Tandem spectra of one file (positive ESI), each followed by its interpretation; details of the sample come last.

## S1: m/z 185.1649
m=81.0701;h=3 C6H9+|m=83.0494;h=3 C5H7O+|m=84.0811;h=2 C5H10N+|m=84.9599;h=8|m=93.0700;h=3 C7H9+ (loss of C3H12N2O)|m=94.0652;h=3 C6H8N+ (loss of C4H13NO)|
m=97.0649;h=2 C6H9O+ (loss of C4H12N2)|m=109.1013;h=2 C8H13+ (loss of C2H8N2O)|m=112.0758;h=48 C6H10NO+ (loss of C4H11N)|m=114.9565;h=4|m=115.9639;h=2|m=116.9717;h=3|
m=117.9798;h=4|m=121.1011;h=3 C9H13+ (loss of CH8N2O)|m=123.1169;h=36 C9H15+ (loss of CH6N2O)|m=125.0598;h=3|m=132.9669;h=2|m=139.0760;h=2|
m=139.1117;h=2 C9H15O+ (loss of CH6N2)|m=153.0539;h=2|m=168.1386;h=15 C10H18NO+ (loss of NH3)|m=185.1650;h=100 C10H21N2O+ precursor
Best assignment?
Ion formula C10H21N2O+; adduct and structure open. Possibly formed in the source. Retention 0.9 min.

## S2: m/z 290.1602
m=101.0600;h=18 C5H9O2+|m=109.0650;h=20 C7H9O+|m=111.0443;h=13 C6H7O2+|m=121.1014;h=11 C9H13+|m=123.0804;h=8 C8H11O+|m=123.1170;h=4 C9H15+|
m=127.0756;h=28 C7H11O2+|m=139.1119;h=17 C9H15O+|m=157.1227;h=5 C9H17O2+|m=167.1069;h=16 C10H15O2+|m=169.0862;h=100 C9H13O3+|m=185.1177;h=12 C10H17O3+|
m=227.1281;h=29 C12H19O4+ (loss of CH5NO2)|m=255.1239;h=5 C13H19O5+ (loss of H2O + NH3)|m=273.1336;h=14 C13H21O6+ (loss of NH3)|m=290.1613;h=4 C13H24NO6+ precursor
Best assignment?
Ion formula C13H24NO6+; adduct and structure open. Retention 3.9 min.

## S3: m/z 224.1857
m=83.0858;h=5 C6H11+|m=89.0598;h=100 C4H9O2+|m=101.0962;h=11 C6H13O+|m=133.0860;h=36|m=145.1224;h=15 C8H17O2+ (loss of C2H9NO2)|m=151.0967;h=39 C6H15O4+ (loss of C4H11N)|
m=207.1592;h=43 C10H23O4+ (loss of NH3)
What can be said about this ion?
C10H22O4, seen as [M+NH4]+; assigned to Triethylene glycol monobutyl ether, CCCCOCCOCCOCCO. Class: Organooxygen compounds. Retention 5.2 min.
Possible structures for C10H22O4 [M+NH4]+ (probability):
- Triethylene glycol monobutyl ether, CCCCOCCOCCOCCO, p=0.96
- none of these, p=0.04

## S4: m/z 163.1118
m=107.0492;h=100 C7H7O+ (loss of C4H8)|m=135.0805;h=58 C9H11O+ (loss of C2H4)|m=163.1118;h=32 C11H15O+ precursor
Identity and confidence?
Likely formula C11H14O ([M+H]+, ion C11H15O+). Retention 7.6 min.

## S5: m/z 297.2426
m=80.9481;h=25|m=81.0703;h=14 C6H9+|m=90.9766;h=15|m=95.0856;h=33 C7H11+|m=107.0855;h=16 C8H11+|m=109.1012;h=100 C8H13+|
m=111.0804;h=12 C7H11O+|m=111.1170;h=11 C8H15+|m=121.1012;h=21 C9H13+|m=123.1166;h=23 C9H15+|m=135.1166;h=19 C10H15+|m=137.0962;h=42 C9H13O+|
m=137.1325;h=11 C10H17+|m=139.1118;h=20 C9H15O+|m=149.1324;h=45 C11H17+|m=151.1481;h=15 C11H19+|m=173.1323;h=12|m=203.1793;h=15 C15H23+ (loss of C3H10O3)|
m=233.2265;h=22 C17H29+ (loss of CH2O2 + H2O)|m=243.2103;h=14 C18H27+ (loss of 3 H2O)|m=261.2214;h=17 C18H29O+ (loss of 2 H2O)|m=279.2319;h=80 C18H31O2+ (loss of H2O)
Identity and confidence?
Likely formula C18H32O3 ([M+H]+, ion C18H33O3+). Retention 10.1 min.

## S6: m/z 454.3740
m=89.0599;h=100 C4H9O2+|m=133.0860;h=64 C6H13O3+|m=177.1125;h=15 C8H17O4+|m=195.1225;h=4 C8H19O5+|m=239.1495;h=5 C10H23O6+|m=283.1754;h=67 C12H27O7+
What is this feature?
Likely formula C23H48O7 ([M+NH4]+, ion C23H52NO7+). Class: Organooxygen compounds. Retention 10.4 min.
Possible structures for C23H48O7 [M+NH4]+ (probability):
- CCCCCCCCCCCOCCOCCOCCOCCOCCOCCO, p=0.13
- CCCCCCCCCC(C)OCCOCCOCCOCCOCCOCCO (in silico), p=0.11
- CCCCCCC(CCCC)OCCOCCOCCOCCOCCOCCO, p=0.03
- CCCCCCCCC(CC)OCCOCCOCCOCCOCCOCCO (in silico), p=0.03
- none of these, p=0.70

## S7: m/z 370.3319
m=80.9482;h=26|m=81.0701;h=70 C6H9+|m=89.0599;h=11|m=90.9770;h=26|m=93.0700;h=15 C7H9+|m=95.0857;h=77 C7H11+|
m=97.1014;h=14 C7H13+|m=107.9671;h=35|m=109.1015;h=43 C8H13+|m=121.0650;h=25 C8H9O+|m=121.1013;h=20 C9H13+|m=123.1170;h=18 C9H15+|
m=135.1168;h=15 C10H15+|m=147.1166;h=18 C11H15+|m=158.9642;h=14|m=165.0912;h=18 C10H13O2+|m=184.8891;h=14|m=227.1281;h=23|
m=317.2845;h=23 C22H37O+ (loss of 2 H2O + NH3)|m=325.3300;h=20|m=335.2951;h=100 C22H39O2+ (loss of H2O + NH3)|m=352.3215;h=30 C22H42NO2+ (loss of H2O)
What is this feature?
Ion formula C22H44NO3+; adduct and structure open. Retention 10.6 min.

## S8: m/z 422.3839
m=89.0598;h=40|m=107.0705;h=4 C4H11O3+|m=127.1116;h=5 C8H15O+|m=133.0861;h=24|m=151.0968;h=4 C6H15O4+|m=195.1229;h=100 C8H19O5+|
m=422.3820;h=5 C23H52NO5+ precursor
What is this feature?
Likely formula C23H48O5 ([M+NH4]+, ion C23H52NO5+). Retention 10.9 min.
Possible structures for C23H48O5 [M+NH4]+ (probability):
- 2-[2-[2-(2-pentadecoxyethoxy)ethoxy]ethoxy]ethanol, CCCCCCCCCCCCCCCOCCOCCOCCOCCO, p=0.48
- none of these, p=0.52

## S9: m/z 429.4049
m=81.0702;h=7 C6H9+|m=83.0857;h=7 C6H11+|m=95.0856;h=5 C7H11+|m=97.1012;h=9 C7H13+|m=109.1014;h=5 C8H13+|m=111.1172;h=5 C8H15+|
m=121.1013;h=4 C9H13+|m=303.3051;h=11 C22H39+|m=321.3144;h=15|m=338.3418;h=100 C22H44NO+ (loss of C3H9NO2)
Annotation?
Ion formula C25H53N2O3+; adduct and structure open. Retention 11.3 min.

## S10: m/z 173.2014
m=86.0966;h=10 C5H12N+ (loss of C5H13N)|m=90.9034;h=14|m=100.1122;h=100 C6H14N+ (loss of C4H11N)|m=128.1435;h=59 C8H18N+ (loss of C2H7N)|m=131.9299;h=24|m=149.9405;h=32|
m=173.2016;h=14 C10H25N2+ precursor
Identity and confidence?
Likely formula C10H24N2 ([M+H]+, ion C10H25N2+). Class: Organonitrogen compounds. Retention 13.0 min.

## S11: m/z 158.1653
m=87.0917;h=10 C4H11N2+ (loss of C4H9N)|m=88.9523;h=4|m=98.0965;h=100 C6H12N+ (loss of C2H8N2)|m=102.0915;h=11|m=106.9921;h=9|m=111.9684;h=33|
m=113.9837;h=4|m=115.1228;h=9 C6H15N2+ (loss of C2H5N)|m=116.9721;h=15|m=125.0026;h=6|m=129.9791;h=24|m=141.1386;h=40 C8H17N2+ (loss of NH3)|
m=147.9899;h=5|m=158.1656;h=17 C8H20N3+ precursor
What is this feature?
Likely formula C8H19N3 ([M+H]+, ion C8H20N3+). Retention 13.0 min.

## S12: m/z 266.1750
m=81.0701;h=15 C6H9+|m=84.0446;h=28 C4H6NO+|m=95.0856;h=7 C7H11+|m=114.0552;h=51 C5H8NO2+|m=130.0502;h=23 C5H8NO3+|m=137.1327;h=28 C10H17+|
m=142.0501;h=100 C6H8NO3+|m=156.0654;h=5 C7H10NO3+|m=266.1753;h=81 C15H24NO3+ precursor
What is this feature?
Ion formula C15H24NO3+; adduct and structure open. Retention 15.0 min.

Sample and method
Acquired on: Q Exactive
Method: Q Exactive
Material: isodomoic acid A
Run type: standard
Study: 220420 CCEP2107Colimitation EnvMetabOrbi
